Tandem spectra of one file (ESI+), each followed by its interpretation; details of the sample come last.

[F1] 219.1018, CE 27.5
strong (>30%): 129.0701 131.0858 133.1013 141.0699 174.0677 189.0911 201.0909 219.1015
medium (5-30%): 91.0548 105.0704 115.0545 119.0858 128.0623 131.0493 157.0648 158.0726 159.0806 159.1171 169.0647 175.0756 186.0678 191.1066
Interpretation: Ion formula C13H15O3+; adduct and structure open. Estimated probability 1.00.
Peak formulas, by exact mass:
91.0548 C7H7+ (C6H8O3 lost)
105.0704 C8H9+ (C5H6O3 lost)
115.0545 C9H7+ (C4H8O3 lost)
119.0858 C9H11+ (C4H4O3 lost)
128.0623 C10H8+•
129.0701 C10H9+ (C3H6O3 lost)
131.0493 C9H7O+ (C4H8O2 lost)
131.0858 C10H11+ (C3H4O3 lost)
133.1013 C10H13+ (C3H2O3 lost)
141.0699 C11H9+ (C2H6O3 lost)
157.0648 C11H9O+ (C2H6O2 lost)
158.0726 C11H10O+•
159.0806 C11H11O+ (C2H4O2 lost)
169.0647 C12H9O+ (CH6O2 lost)
174.0677 C11H10O2+•
175.0756 C11H11O2+ (C2H4O lost)
186.0678 C12H10O2+•
189.0911 C12H13O2+ (CH2O lost)
191.1066 C12H15O2+ (CO lost)
201.0909 C13H13O2+ (H2O lost)
219.1015 C13H15O3+ precursor

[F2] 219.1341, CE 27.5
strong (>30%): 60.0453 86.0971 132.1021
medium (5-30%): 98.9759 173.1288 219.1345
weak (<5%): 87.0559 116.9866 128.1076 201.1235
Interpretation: C9H18N2O4, seen as [M+H]+. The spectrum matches Serylleucine, NC(CO)C(=O)NC(CC(C)C)C(=O)O (MSI level 2). Isomers are not excluded. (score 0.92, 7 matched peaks).
Peak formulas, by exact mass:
60.0453 C2H6NO+ (C7H13NO3 lost)
86.0971 C5H12N+ (C4H7NO4 lost)
87.0559 C3H7N2O+ (C6H12O3 lost)
128.1076 C7H14NO+ (C2H5NO3 lost)
132.1021 C6H14NO2+ (C3H5NO2 lost)
173.1288 C8H17N2O2+ (CH2O2 lost)
201.1235 C9H17N2O3+ (H2O lost)
219.1345 C9H19N2O4+ precursor

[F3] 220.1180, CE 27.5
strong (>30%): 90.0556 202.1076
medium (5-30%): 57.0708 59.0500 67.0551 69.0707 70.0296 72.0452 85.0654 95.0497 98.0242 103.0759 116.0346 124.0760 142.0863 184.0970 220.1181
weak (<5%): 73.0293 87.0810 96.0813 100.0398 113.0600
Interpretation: [M+H]+ of pantothenic acid (C9H17NO5); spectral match. CC(C)(CO)C(O)C(=O)NCCC(=O)O.
Peak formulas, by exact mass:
57.0708 C4H9+ (C5H9NO5 lost)
59.0500 C3H7O+ (C6H11NO4 lost)
67.0551 C5H7+ (C4H11NO5 lost)
69.0707 C5H9+ (C4H9NO5 lost)
70.0296 C3H4NO+ (C6H14O4 lost)
72.0452 C3H6NO+ (C6H12O4 lost)
73.0293 C3H5O2+ (C6H13NO3 lost)
85.0654 C5H9O+ (C4H9NO4 lost)
87.0810 C5H11O+ (C4H7NO4 lost)
90.0556 C3H8NO2+ (C6H10O3 lost)
95.0497 C6H7O+ (C3H11NO4 lost)
96.0813 C6H10N+ (C3H8O5 lost)
98.0242 C4H4NO2+ (C5H14O3 lost)
100.0398 C4H6NO2+ (C5H12O3 lost)
103.0759 C5H11O2+ (C4H7NO3 lost)
113.0600 C6H9O2+ (C3H9NO3 lost)
116.0346 C4H6NO3+ (C5H12O2 lost)
124.0760 C7H10NO+ (C2H8O4 lost)
142.0863 C7H12NO2+ (C2H6O3 lost)
184.0970 C9H14NO3+ (2 H2O lost)
202.1076 C9H16NO4+ (H2O lost)
220.1181 C9H18NO5+ precursor

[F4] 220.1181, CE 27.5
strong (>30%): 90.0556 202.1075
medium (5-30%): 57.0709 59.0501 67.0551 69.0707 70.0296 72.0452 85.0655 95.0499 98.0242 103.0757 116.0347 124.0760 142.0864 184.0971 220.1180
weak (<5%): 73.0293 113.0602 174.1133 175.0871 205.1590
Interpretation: Level 2: pantothenic acid | C9H17NO5 | [M+H]+ | CC(C)(CO)C(O)C(=O)NCCC(=O)O.
Peak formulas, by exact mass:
57.0709 C4H9+ (C5H9NO5 lost)
59.0501 C3H7O+ (C6H11NO4 lost)
67.0551 C5H7+ (C4H11NO5 lost)
69.0707 C5H9+ (C4H9NO5 lost)
70.0296 C3H4NO+ (C6H14O4 lost)
72.0452 C3H6NO+ (C6H12O4 lost)
73.0293 C3H5O2+ (C6H13NO3 lost)
85.0655 C5H9O+ (C4H9NO4 lost)
90.0556 C3H8NO2+ (C6H10O3 lost)
95.0499 C6H7O+ (C3H11NO4 lost)
98.0242 C4H4NO2+ (C5H14O3 lost)
103.0757 C5H11O2+ (C4H7NO3 lost)
113.0602 C6H9O2+ (C3H9NO3 lost)
116.0347 C4H6NO3+ (C5H12O2 lost)
124.0760 C7H10NO+ (C2H8O4 lost)
142.0864 C7H12NO2+ (C2H6O3 lost)
174.1133 C8H16NO3+ (CH2O2 lost)
184.0971 C9H14NO3+ (2 H2O lost)
202.1075 C9H16NO4+ (H2O lost)
220.1180 C9H18NO5+ precursor

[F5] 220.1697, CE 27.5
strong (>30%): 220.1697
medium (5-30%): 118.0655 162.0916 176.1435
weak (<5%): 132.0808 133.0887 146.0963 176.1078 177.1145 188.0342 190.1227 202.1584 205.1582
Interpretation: Ion C14H22NO+, likely [M+H]+ of C14H21NO; structure open. Estimated probability 0.98.
Peak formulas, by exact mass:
118.0655 C8H8N+ (C6H14O lost)
132.0808 C9H10N+ (C5H12O lost)
146.0963 C10H12N+ (C4H10O lost)
162.0916 C10H12NO+ (C4H10 lost)
176.1078 C11H14NO+ (C3H8 lost)
176.1435 C12H18N+ (C2H4O lost)
190.1227 C12H16NO+ (C2H6 lost)
220.1697 C14H22NO+ precursor
Structure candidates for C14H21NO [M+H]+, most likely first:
4-(4-butylphenyl)morpholine, CCCCc1ccc(N2CCOCC2)cc1 14%
4-[4-(2-methylpropyl)phenyl]morpholine, CC(C)Cc1ccc(N2CCOCC2)cc1 5%
4-[3-(2-methylpropyl)phenyl]morpholine, CC(C)Cc1cccc(N2CCOCC2)c1 4%
not listed 77%

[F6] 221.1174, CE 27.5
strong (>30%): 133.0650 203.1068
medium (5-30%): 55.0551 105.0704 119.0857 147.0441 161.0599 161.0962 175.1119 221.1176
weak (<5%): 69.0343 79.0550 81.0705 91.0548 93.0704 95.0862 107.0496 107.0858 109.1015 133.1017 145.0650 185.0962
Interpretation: Level 3: related to the [M+H]+ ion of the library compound, CCC=Cc1oc(O)c2c1CCC=C2, with +CH2O (+30.0106 Da). Likely C13H16O3, observed as [M+H]+. The scaffold is a hypothesis.
Peak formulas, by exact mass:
55.0551 C4H7+ (C9H10O3 lost)
69.0343 C4H5O+ (C9H12O2 lost)
79.0550 C6H7+ (C7H10O3 lost)
81.0705 C6H9+ (C7H8O3 lost)
91.0548 C7H7+ (C6H10O3 lost)
93.0704 C7H9+ (C6H8O3 lost)
105.0704 C8H9+ (C5H8O3 lost)
107.0496 C7H7O+ (C6H10O2 lost)
107.0858 C8H11+ (C5H6O3 lost)
119.0857 C9H11+ (C4H6O3 lost)
133.0650 C9H9O+ (C4H8O2 lost)
145.0650 C10H9O+ (C3H8O2 lost)
161.0599 C10H9O2+ (C3H8O lost)
161.0962 C11H13O+ (C2H4O2 lost)
175.1119 C12H15O+ (CH2O2 lost)
185.0962 C13H13O+ (2 H2O lost)
203.1068 C13H15O2+ (H2O lost)
221.1176 C13H17O3+ precursor

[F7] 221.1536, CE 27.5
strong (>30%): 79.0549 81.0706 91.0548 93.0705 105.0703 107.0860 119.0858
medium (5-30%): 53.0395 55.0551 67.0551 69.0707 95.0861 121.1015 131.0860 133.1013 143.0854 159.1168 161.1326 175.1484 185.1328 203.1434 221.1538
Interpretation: Ion formula C14H21O2+; adduct and structure open. Estimated probability 1.00.
Peak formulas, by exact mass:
53.0395 C4H5+ (C10H16O2 lost)
55.0551 C4H7+ (C10H14O2 lost)
67.0551 C5H7+ (C9H14O2 lost)
69.0707 C5H9+ (C9H12O2 lost)
79.0549 C6H7+ (C8H14O2 lost)
81.0706 C6H9+ (C8H12O2 lost)
91.0548 C7H7+ (C7H14O2 lost)
93.0705 C7H9+ (C7H12O2 lost)
95.0861 C7H11+ (C7H10O2 lost)
105.0703 C8H9+ (C6H12O2 lost)
107.0860 C8H11+ (C6H10O2 lost)
119.0858 C9H11+ (C5H10O2 lost)
121.1015 C9H13+ (C5H8O2 lost)
131.0860 C10H11+ (C4H10O2 lost)
133.1013 C10H13+ (C4H8O2 lost)
143.0854 C11H11+ (C3H10O2 lost)
159.1168 C12H15+ (C2H6O2 lost)
161.1326 C12H17+ (C2H4O2 lost)
175.1484 C13H19+ (CH2O2 lost)
185.1328 C14H17+ (2 H2O lost)
203.1434 C14H19O+ (H2O lost)
221.1538 C14H21O2+ precursor

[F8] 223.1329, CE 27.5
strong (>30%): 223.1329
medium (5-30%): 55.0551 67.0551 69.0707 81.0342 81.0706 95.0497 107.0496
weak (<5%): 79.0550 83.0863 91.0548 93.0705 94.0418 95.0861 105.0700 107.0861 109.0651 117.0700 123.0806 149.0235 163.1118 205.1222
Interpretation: Ion formula C13H19O3+; adduct and structure open. Estimated probability 0.99.
Peak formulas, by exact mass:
55.0551 C4H7+ (C9H12O3 lost)
67.0551 C5H7+ (C8H12O3 lost)
69.0707 C5H9+ (C8H10O3 lost)
79.0550 C6H7+ (C7H12O3 lost)
81.0342 C5H5O+ (C8H14O2 lost)
81.0706 C6H9+ (C7H10O3 lost)
83.0863 C6H11+ (C7H8O3 lost)
91.0548 C7H7+ (C6H12O3 lost)
93.0705 C7H9+ (C6H10O3 lost)
94.0418 C6H6O+•
95.0497 C6H7O+ (C7H12O2 lost)
95.0861 C7H11+ (C6H8O3 lost)
105.0700 C8H9+ (C5H10O3 lost)
107.0496 C7H7O+ (C6H12O2 lost)
107.0861 C8H11+ (C5H8O3 lost)
109.0651 C7H9O+ (C6H10O2 lost)
117.0700 C9H9+ (C4H10O3 lost)
123.0806 C8H11O+ (C5H8O2 lost)
163.1118 C11H15O+ (C2H4O2 lost)
205.1222 C13H17O2+ (H2O lost)
223.1329 C13H19O3+ precursor

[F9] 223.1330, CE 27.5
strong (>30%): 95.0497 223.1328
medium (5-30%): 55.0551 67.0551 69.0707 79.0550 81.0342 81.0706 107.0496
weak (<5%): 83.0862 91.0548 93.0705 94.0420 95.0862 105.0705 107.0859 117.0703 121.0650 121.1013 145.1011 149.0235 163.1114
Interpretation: Ion formula C13H19O3+; adduct and structure open. Estimated probability 0.99.
Peak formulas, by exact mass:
55.0551 C4H7+ (C9H12O3 lost)
67.0551 C5H7+ (C8H12O3 lost)
69.0707 C5H9+ (C8H10O3 lost)
79.0550 C6H7+ (C7H12O3 lost)
81.0342 C5H5O+ (C8H14O2 lost)
81.0706 C6H9+ (C7H10O3 lost)
83.0862 C6H11+ (C7H8O3 lost)
91.0548 C7H7+ (C6H12O3 lost)
93.0705 C7H9+ (C6H10O3 lost)
94.0420 C6H6O+•
95.0497 C6H7O+ (C7H12O2 lost)
95.0862 C7H11+ (C6H8O3 lost)
105.0705 C8H9+ (C5H10O3 lost)
107.0496 C7H7O+ (C6H12O2 lost)
107.0859 C8H11+ (C5H8O3 lost)
117.0703 C9H9+ (C4H10O3 lost)
121.0650 C8H9O+ (C5H10O2 lost)
121.1013 C9H13+ (C4H6O3 lost)
145.1011 C11H13+ (C2H6O3 lost)
163.1114 C11H15O+ (C2H4O2 lost)
223.1328 C13H19O3+ precursor

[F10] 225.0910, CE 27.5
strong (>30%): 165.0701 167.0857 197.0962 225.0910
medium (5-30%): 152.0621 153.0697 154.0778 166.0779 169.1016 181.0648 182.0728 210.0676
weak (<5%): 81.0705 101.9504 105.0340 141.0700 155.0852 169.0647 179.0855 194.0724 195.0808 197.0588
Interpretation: Ion formula C15H13O2+; adduct and structure open. Estimated probability 1.00.
Peak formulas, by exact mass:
153.0697 C12H9+ (C3H4O2 lost)
154.0778 C12H10+•
165.0701 C13H9+ (C2H4O2 lost)
166.0779 C13H10+•
167.0857 C13H11+ (C2H2O2 lost)
169.1016 C13H13+ (C2O2 lost)
181.0648 C13H9O+ (C2H4O lost)
182.0728 C13H10O+•
197.0962 C14H13O+ (CO lost)
210.0676 C14H10O2+•
225.0910 C15H13O2+ precursor

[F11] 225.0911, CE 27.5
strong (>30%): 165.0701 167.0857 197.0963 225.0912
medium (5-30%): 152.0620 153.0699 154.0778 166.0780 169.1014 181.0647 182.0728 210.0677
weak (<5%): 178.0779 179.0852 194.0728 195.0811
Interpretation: Ion formula C15H13O2+; adduct and structure open. Estimated probability 1.00.
Peak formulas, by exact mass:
153.0699 C12H9+ (C3H4O2 lost)
154.0778 C12H10+•
165.0701 C13H9+ (C2H4O2 lost)
166.0780 C13H10+•
167.0857 C13H11+ (C2H2O2 lost)
169.1014 C13H13+ (C2O2 lost)
181.0647 C13H9O+ (C2H4O lost)
182.0728 C13H10O+•
197.0963 C14H13O+ (CO lost)
210.0677 C14H10O2+•
225.0912 C15H13O2+ precursor

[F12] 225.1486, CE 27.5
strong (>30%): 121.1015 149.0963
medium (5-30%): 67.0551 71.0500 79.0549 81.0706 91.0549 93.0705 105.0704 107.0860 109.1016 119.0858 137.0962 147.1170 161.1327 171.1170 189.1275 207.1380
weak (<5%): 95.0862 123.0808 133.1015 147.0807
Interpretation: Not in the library, but it fragments like FA 18:4;O offset by -68.0626 = -C5H8. That gives C13H20O3 ([M+H]+). Treat the relationship as a lead only.
Peak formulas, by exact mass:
67.0551 C5H7+ (C8H14O3 lost)
71.0500 C4H7O+ (C9H14O2 lost)
79.0549 C6H7+ (C7H14O3 lost)
81.0706 C6H9+ (C7H12O3 lost)
91.0549 C7H7+ (C6H14O3 lost)
93.0705 C7H9+ (C6H12O3 lost)
95.0862 C7H11+ (C6H10O3 lost)
105.0704 C8H9+ (C5H12O3 lost)
107.0860 C8H11+ (C5H10O3 lost)
109.1016 C8H13+ (C5H8O3 lost)
119.0858 C9H11+ (C4H10O3 lost)
121.1015 C9H13+ (C4H8O3 lost)
123.0808 C8H11O+ (C5H10O2 lost)
133.1015 C10H13+ (C3H8O3 lost)
137.0962 C9H13O+ (C4H8O2 lost)
147.1170 C11H15+ (C2H6O3 lost)
149.0963 C10H13O+ (C3H8O2 lost)
161.1327 C12H17+ (CH2O2 + H2O lost)
189.1275 C13H17O+ (2 H2O lost)
207.1380 C13H19O2+ (H2O lost)

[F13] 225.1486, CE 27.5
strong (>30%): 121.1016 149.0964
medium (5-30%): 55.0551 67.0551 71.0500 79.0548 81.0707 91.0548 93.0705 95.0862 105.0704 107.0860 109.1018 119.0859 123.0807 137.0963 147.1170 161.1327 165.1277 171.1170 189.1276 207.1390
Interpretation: Level 3: related to FA 18:4;O, with -C5H8 (-68.0626 Da). Ion C13H21O3+, neutral C13H20O3. The scaffold is a hypothesis.
Peak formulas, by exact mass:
55.0551 C4H7+ (C9H14O3 lost)
67.0551 C5H7+ (C8H14O3 lost)
71.0500 C4H7O+ (C9H14O2 lost)
79.0548 C6H7+ (C7H14O3 lost)
81.0707 C6H9+ (C7H12O3 lost)
91.0548 C7H7+ (C6H14O3 lost)
93.0705 C7H9+ (C6H12O3 lost)
95.0862 C7H11+ (C6H10O3 lost)
105.0704 C8H9+ (C5H12O3 lost)
107.0860 C8H11+ (C5H10O3 lost)
109.1018 C8H13+ (C5H8O3 lost)
119.0859 C9H11+ (C4H10O3 lost)
121.1016 C9H13+ (C4H8O3 lost)
123.0807 C8H11O+ (C5H10O2 lost)
137.0963 C9H13O+ (C4H8O2 lost)
147.1170 C11H15+ (C2H6O3 lost)
149.0964 C10H13O+ (C3H8O2 lost)
161.1327 C12H17+ (CH2O2 + H2O lost)
189.1276 C13H17O+ (2 H2O lost)
207.1390 C13H19O2+ (H2O lost)

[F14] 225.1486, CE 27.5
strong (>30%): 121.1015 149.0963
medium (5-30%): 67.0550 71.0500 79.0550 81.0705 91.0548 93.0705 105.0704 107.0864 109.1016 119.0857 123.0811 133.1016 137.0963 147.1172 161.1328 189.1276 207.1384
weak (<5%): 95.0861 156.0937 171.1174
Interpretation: Ion C13H21O3+, likely [M+H]+ of C13H20O3; structure open. Estimated probability 0.90.
Peak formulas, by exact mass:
67.0550 C5H7+ (C8H14O3 lost)
71.0500 C4H7O+ (C9H14O2 lost)
79.0550 C6H7+ (C7H14O3 lost)
81.0705 C6H9+ (C7H12O3 lost)
91.0548 C7H7+ (C6H14O3 lost)
93.0705 C7H9+ (C6H12O3 lost)
105.0704 C8H9+ (C5H12O3 lost)
107.0864 C8H11+ (C5H10O3 lost)
109.1016 C8H13+ (C5H8O3 lost)
119.0857 C9H11+ (C4H10O3 lost)
121.1015 C9H13+ (C4H8O3 lost)
123.0811 C8H11O+ (C5H10O2 lost)
133.1016 C10H13+ (C3H8O3 lost)
137.0963 C9H13O+ (C4H8O2 lost)
147.1172 C11H15+ (C2H6O3 lost)
149.0963 C10H13O+ (C3H8O2 lost)
161.1328 C12H17+ (CH2O2 + H2O lost)
171.1174 C13H15+ (3 H2O lost)
189.1276 C13H17O+ (2 H2O lost)
207.1384 C13H19O2+ (H2O lost)

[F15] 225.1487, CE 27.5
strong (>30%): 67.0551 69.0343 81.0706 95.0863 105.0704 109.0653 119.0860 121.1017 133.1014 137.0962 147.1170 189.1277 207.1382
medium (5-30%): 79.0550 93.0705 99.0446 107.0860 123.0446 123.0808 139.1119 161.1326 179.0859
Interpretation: Ion C13H21O3+, likely [M+H]+ of C13H20O3; structure open. Estimated probability 0.99.
Peak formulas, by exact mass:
67.0551 C5H7+ (C8H14O3 lost)
69.0343 C4H5O+ (C9H16O2 lost)
79.0550 C6H7+ (C7H14O3 lost)
81.0706 C6H9+ (C7H12O3 lost)
93.0705 C7H9+ (C6H12O3 lost)
95.0863 C7H11+ (C6H10O3 lost)
99.0446 C5H7O2+ (C8H14O lost)
105.0704 C8H9+ (C5H12O3 lost)
107.0860 C8H11+ (C5H10O3 lost)
109.0653 C7H9O+ (C6H12O2 lost)
119.0860 C9H11+ (C4H10O3 lost)
121.1017 C9H13+ (C4H8O3 lost)
123.0446 C7H7O2+ (C6H14O lost)
123.0808 C8H11O+ (C5H10O2 lost)
133.1014 C10H13+ (C3H8O3 lost)
137.0962 C9H13O+ (C4H8O2 lost)
139.1119 C9H15O+ (C4H6O2 lost)
147.1170 C11H15+ (C2H6O3 lost)
161.1326 C12H17+ (CH2O2 + H2O lost)
189.1277 C13H17O+ (2 H2O lost)
207.1382 C13H19O2+ (H2O lost)

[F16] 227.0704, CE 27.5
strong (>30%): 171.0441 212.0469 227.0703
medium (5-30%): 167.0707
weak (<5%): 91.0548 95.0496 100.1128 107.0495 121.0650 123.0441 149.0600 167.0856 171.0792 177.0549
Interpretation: Ion formula C14H11O3+; adduct and structure open. Estimated probability 1.00.
Peak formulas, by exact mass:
171.0441 C11H7O2+ (C3H4O lost)
177.0549 C10H9O3+ (C4H2 lost)
212.0469 C13H8O3+•
227.0703 C14H11O3+ precursor

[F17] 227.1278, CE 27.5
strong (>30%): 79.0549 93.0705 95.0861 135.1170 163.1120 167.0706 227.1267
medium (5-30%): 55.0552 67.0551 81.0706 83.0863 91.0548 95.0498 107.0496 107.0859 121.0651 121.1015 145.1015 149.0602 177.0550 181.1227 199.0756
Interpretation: Unknown.

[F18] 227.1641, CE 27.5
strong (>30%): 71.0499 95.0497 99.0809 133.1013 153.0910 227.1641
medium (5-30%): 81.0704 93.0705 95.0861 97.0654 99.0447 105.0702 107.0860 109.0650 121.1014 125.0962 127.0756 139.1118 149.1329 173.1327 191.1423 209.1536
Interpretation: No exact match. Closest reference: Walleminone, C=C1CC(O)C(O)C(C)C(=O)CC2C1CC2(C)C ([M+H]+ 253.1798), shifted by -26.0157 (-C2H2). Likely C13H22O3, observed as [M+H]+. The formula is firmer than the structure.
Peak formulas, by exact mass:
71.0499 C4H7O+ (C9H16O2 lost)
81.0704 C6H9+ (C7H14O3 lost)
93.0705 C7H9+ (C6H14O3 lost)
95.0497 C6H7O+ (C7H16O2 lost)
95.0861 C7H11+ (C6H12O3 lost)
97.0654 C6H9O+ (C7H14O2 lost)
99.0447 C5H7O2+ (C8H16O lost)
99.0809 C6H11O+ (C7H12O2 lost)
105.0702 C8H9+ (C5H14O3 lost)
107.0860 C8H11+ (C5H12O3 lost)
109.0650 C7H9O+ (C6H14O2 lost)
121.1014 C9H13+ (C4H10O3 lost)
125.0962 C8H13O+ (C5H10O2 lost)
133.1013 C10H13+ (C3H10O3 lost)
149.1329 C11H17+ (C2H6O3 lost)
153.0910 C9H13O2+ (C4H10O lost)
209.1536 C13H21O2+ (H2O lost)
227.1641 C13H23O3+ precursor

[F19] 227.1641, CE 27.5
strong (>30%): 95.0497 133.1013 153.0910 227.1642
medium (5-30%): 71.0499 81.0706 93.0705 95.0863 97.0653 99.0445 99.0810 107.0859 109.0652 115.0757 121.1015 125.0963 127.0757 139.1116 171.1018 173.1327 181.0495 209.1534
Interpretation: Ion C13H23O3+, likely [M+H]+ of C13H22O3; structure open. Estimated probability 0.93.
Peak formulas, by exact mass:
71.0499 C4H7O+ (C9H16O2 lost)
81.0706 C6H9+ (C7H14O3 lost)
93.0705 C7H9+ (C6H14O3 lost)
95.0497 C6H7O+ (C7H16O2 lost)
95.0863 C7H11+ (C6H12O3 lost)
97.0653 C6H9O+ (C7H14O2 lost)
99.0445 C5H7O2+ (C8H16O lost)
99.0810 C6H11O+ (C7H12O2 lost)
107.0859 C8H11+ (C5H12O3 lost)
109.0652 C7H9O+ (C6H14O2 lost)
115.0757 C6H11O2+ (C7H12O lost)
121.1015 C9H13+ (C4H10O3 lost)
125.0963 C8H13O+ (C5H10O2 lost)
127.0757 C7H11O2+ (C6H12O lost)
133.1013 C10H13+ (C3H10O3 lost)
139.1116 C9H15O+ (C4H8O2 lost)
153.0910 C9H13O2+ (C4H10O lost)
171.1018 C9H15O3+ (C4H8 lost)
173.1327 C13H17+ (3 H2O lost)
209.1534 C13H21O2+ (H2O lost)
227.1642 C13H23O3+ precursor

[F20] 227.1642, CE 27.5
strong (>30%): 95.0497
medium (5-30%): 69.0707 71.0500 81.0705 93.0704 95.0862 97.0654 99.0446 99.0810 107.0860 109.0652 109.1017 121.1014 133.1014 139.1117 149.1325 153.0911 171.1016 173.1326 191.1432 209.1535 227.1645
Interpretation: Ion C13H23O3+, likely [M+H]+ of C13H22O3; structure open. Estimated probability 0.93.
Peak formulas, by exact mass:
69.0707 C5H9+ (C8H14O3 lost)
71.0500 C4H7O+ (C9H16O2 lost)
81.0705 C6H9+ (C7H14O3 lost)
93.0704 C7H9+ (C6H14O3 lost)
95.0497 C6H7O+ (C7H16O2 lost)
95.0862 C7H11+ (C6H12O3 lost)
97.0654 C6H9O+ (C7H14O2 lost)
99.0446 C5H7O2+ (C8H16O lost)
99.0810 C6H11O+ (C7H12O2 lost)
107.0860 C8H11+ (C5H12O3 lost)
109.0652 C7H9O+ (C6H14O2 lost)
109.1017 C8H13+ (C5H10O3 lost)
121.1014 C9H13+ (C4H10O3 lost)
133.1014 C10H13+ (C3H10O3 lost)
139.1117 C9H15O+ (C4H8O2 lost)
149.1325 C11H17+ (C2H6O3 lost)
153.0911 C9H13O2+ (C4H10O lost)
171.1016 C9H15O3+ (C4H8 lost)
173.1326 C13H17+ (3 H2O lost)
191.1432 C13H19O+ (2 H2O lost)
209.1535 C13H21O2+ (H2O lost)
227.1645 C13H23O3+ precursor

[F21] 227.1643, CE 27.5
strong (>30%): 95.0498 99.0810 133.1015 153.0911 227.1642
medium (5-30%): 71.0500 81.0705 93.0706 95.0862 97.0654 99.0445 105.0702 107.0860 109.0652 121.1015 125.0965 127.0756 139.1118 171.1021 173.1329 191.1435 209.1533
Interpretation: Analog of Walleminone (C=C1CC(O)C(O)C(C)C(=O)CC2C1CC2(C)C); mass difference -26.0157, -C2H2. Ion C13H23O3+, neutral C13H22O3. Treat the relationship as a lead only.
Peak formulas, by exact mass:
71.0500 C4H7O+ (C9H16O2 lost)
81.0705 C6H9+ (C7H14O3 lost)
93.0706 C7H9+ (C6H14O3 lost)
95.0498 C6H7O+ (C7H16O2 lost)
95.0862 C7H11+ (C6H12O3 lost)
97.0654 C6H9O+ (C7H14O2 lost)
99.0445 C5H7O2+ (C8H16O lost)
99.0810 C6H11O+ (C7H12O2 lost)
105.0702 C8H9+ (C5H14O3 lost)
107.0860 C8H11+ (C5H12O3 lost)
109.0652 C7H9O+ (C6H14O2 lost)
121.1015 C9H13+ (C4H10O3 lost)
125.0965 C8H13O+ (C5H10O2 lost)
127.0756 C7H11O2+ (C6H12O lost)
133.1015 C10H13+ (C3H10O3 lost)
153.0911 C9H13O2+ (C4H10O lost)
171.1021 C9H15O3+ (C4H8 lost)
191.1435 C13H19O+ (2 H2O lost)
227.1642 C13H23O3+ precursor

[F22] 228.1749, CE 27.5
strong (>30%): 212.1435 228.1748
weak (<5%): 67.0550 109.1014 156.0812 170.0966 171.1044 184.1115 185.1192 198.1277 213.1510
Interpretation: Ion formula C16H22N+; adduct and structure open. Estimated probability 1.00.
Peak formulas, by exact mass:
156.0812 C11H10N+ (C5H12 lost)
198.1277 C14H16N+ (C2H6 lost)
212.1435 C15H18N+ (CH4 lost)
213.1510 C15H19N+•
228.1748 C16H22N+ precursor

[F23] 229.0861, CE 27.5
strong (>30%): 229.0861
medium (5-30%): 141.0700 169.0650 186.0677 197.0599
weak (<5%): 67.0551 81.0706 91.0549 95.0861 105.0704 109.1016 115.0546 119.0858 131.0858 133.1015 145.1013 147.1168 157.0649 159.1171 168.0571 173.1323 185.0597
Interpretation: Ion formula C14H13O3+; adduct and structure open. Estimated probability 0.99.
Peak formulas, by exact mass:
67.0551 C5H7+ (C9H6O3 lost)
81.0706 C6H9+ (C8H4O3 lost)
91.0549 C7H7+ (C7H6O3 lost)
105.0704 C8H9+ (C6H4O3 lost)
115.0546 C9H7+ (C5H6O3 lost)
131.0858 C10H11+ (C4H2O3 lost)
141.0700 C11H9+ (C3H4O3 lost)
145.1013 C11H13+ (C3O3 lost)
157.0649 C11H9O+ (C3H4O2 lost)
168.0571 C12H8O+•
169.0650 C12H9O+ (C2H4O2 lost)
185.0597 C12H9O2+ (C2H4O lost)
186.0677 C12H10O2+•
197.0599 C13H9O2+ (CH4O lost)
229.0861 C14H13O3+ precursor

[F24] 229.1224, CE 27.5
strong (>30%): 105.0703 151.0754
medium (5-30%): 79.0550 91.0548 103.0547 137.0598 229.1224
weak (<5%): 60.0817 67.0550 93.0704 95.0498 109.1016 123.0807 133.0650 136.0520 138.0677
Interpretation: Ion formula C15H17O2+; adduct and structure open. Estimated probability 1.00.
Peak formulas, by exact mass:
67.0550 C5H7+ (C10H10O2 lost)
79.0550 C6H7+ (C9H10O2 lost)
91.0548 C7H7+ (C8H10O2 lost)
103.0547 C8H7+ (C7H10O2 lost)
105.0703 C8H9+ (C7H8O2 lost)
137.0598 C8H9O2+ (C7H8 lost)
151.0754 C9H11O2+ (C6H6 lost)
229.1224 C15H17O2+ precursor

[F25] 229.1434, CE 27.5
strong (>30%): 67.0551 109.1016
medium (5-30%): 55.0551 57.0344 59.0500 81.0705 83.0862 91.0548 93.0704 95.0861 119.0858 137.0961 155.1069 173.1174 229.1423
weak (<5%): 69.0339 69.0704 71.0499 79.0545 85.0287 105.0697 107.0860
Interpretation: Ion C12H21O4+, likely [M+H]+ of C12H20O4; structure open. Estimated probability 0.94.
Peak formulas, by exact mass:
55.0551 C4H7+ (C8H14O4 lost)
57.0344 C3H5O+ (C9H16O3 lost)
59.0500 C3H7O+ (C9H14O3 lost)
67.0551 C5H7+ (C7H14O4 lost)
71.0499 C4H7O+ (C8H14O3 lost)
81.0705 C6H9+ (C6H12O4 lost)
83.0862 C6H11+ (C6H10O4 lost)
91.0548 C7H7+ (C5H14O4 lost)
93.0704 C7H9+ (C5H12O4 lost)
95.0861 C7H11+ (C5H10O4 lost)
109.1016 C8H13+ (C4H8O4 lost)
119.0858 C9H11+ (C3H10O4 lost)
137.0961 C9H13O+ (C3H8O3 lost)
155.1069 C9H15O2+ (C3H6O2 lost)
173.1174 C9H17O3+ (C3H4O lost)
229.1423 C12H21O4+ precursor

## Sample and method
Study organism: Bletilla striata
Instrument: Q Exactive
Project: Reference metabolome of Bletilla striata, several tissues, redundant spectra removed
